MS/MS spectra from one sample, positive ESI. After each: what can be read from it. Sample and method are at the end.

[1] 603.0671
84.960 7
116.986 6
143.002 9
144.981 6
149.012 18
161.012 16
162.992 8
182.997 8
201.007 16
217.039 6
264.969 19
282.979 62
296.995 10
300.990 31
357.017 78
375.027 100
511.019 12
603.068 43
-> Not annotated. Retention time: 4.9 min.

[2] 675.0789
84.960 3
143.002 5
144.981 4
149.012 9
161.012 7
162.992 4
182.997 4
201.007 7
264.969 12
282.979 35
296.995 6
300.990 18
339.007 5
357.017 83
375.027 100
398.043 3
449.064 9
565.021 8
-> No confident match or formula. Retention time: 5.0 min.

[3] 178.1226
91.054 16 C7H7+
118.065 2 C8H8N+
119.049 33 C8H7O+
119.073 2
134.096 22 C9H12N+
150.055 5
172.953 3
178.123 100 C11H16NO+ (precursor)
-> The ion is C11H16NO+. Retention time: 5.0 min.
Structure candidates for C11H16NO [M]+, most likely first: 0.25 (2-formylphenyl)methyl-trimethylazanium, C[N+](C)(C)Cc1ccccc1C=O; 0.06 [(E)-2-(4-hydroxyphenyl)ethenyl]-trimethylazanium, C[N+](C)(C)C=Cc1ccc(O)cc1; 0.05 trimethyl(phenacyl)azanium, C[N+](C)(C)CC(=O)c1ccccc1; 0.04 trimethyl-(4-methylbenzoyl)azanium, Cc1ccc(C(=O)[N+](C)(C)C)cc1; 0.60 something else

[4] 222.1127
86.060 11 C4H8NO+
87.044 17 C4H7O2+
91.054 48 C7H7+
98.060 12 C5H8NO+
107.049 6 C7H7O+
118.041 11 C8H6O+•
118.065 9 C8H8N+
119.049 73 C8H7O+
121.065 3
135.044 34 C8H7O2+
136.076 4 C8H10NO+
163.039 16 C9H7O3+
168.081 3
178.123 50 C11H16NO+
186.091 7 C12H12NO+
204.102 50 C12H14NO2+
222.113 100 C12H16NO3+ (precursor)
-> Ion C12H16NO3+, likely [M+H]+ of C12H15NO3; structure open. Retention time: 5.0 min.

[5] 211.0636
73.029 13 C3H5O2+
73.065 4
74.990 10 C2H3OS+
87.026 21 C4H7S+
89.023 15 C3H5O3+
93.001 23 C2H5O2S+
102.985 8 C3H3O2S+
103.021 4 C4H7OS+
105.037 42 C4H9OS+
120.995 100 C3H5O3S+
121.032 13 C4H9O2S+
123.047 4 C4H11O2S+
147.047 21 C6H11O2S+
172.952 5
175.042 5 C7H11O3S+
193.053 85 C7H13O4S+
211.064 36 C7H15O5S+ (precursor)
-> Ion C7H15O5S+, likely [M+H]+ of C7H14O5S; structure open. Retention time: 5.0 min.

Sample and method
Sample origin: Solanum lycopersicum
Acquired on: Q Exactive
Study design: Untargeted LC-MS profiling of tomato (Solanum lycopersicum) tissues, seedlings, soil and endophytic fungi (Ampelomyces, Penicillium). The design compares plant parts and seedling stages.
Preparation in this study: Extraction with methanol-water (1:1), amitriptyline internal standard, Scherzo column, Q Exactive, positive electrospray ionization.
Extract: methanol-water (1:1)
Method: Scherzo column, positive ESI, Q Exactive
Material: Leaves
Dataset: Tomato Endophyte Positive Mode
MassIVE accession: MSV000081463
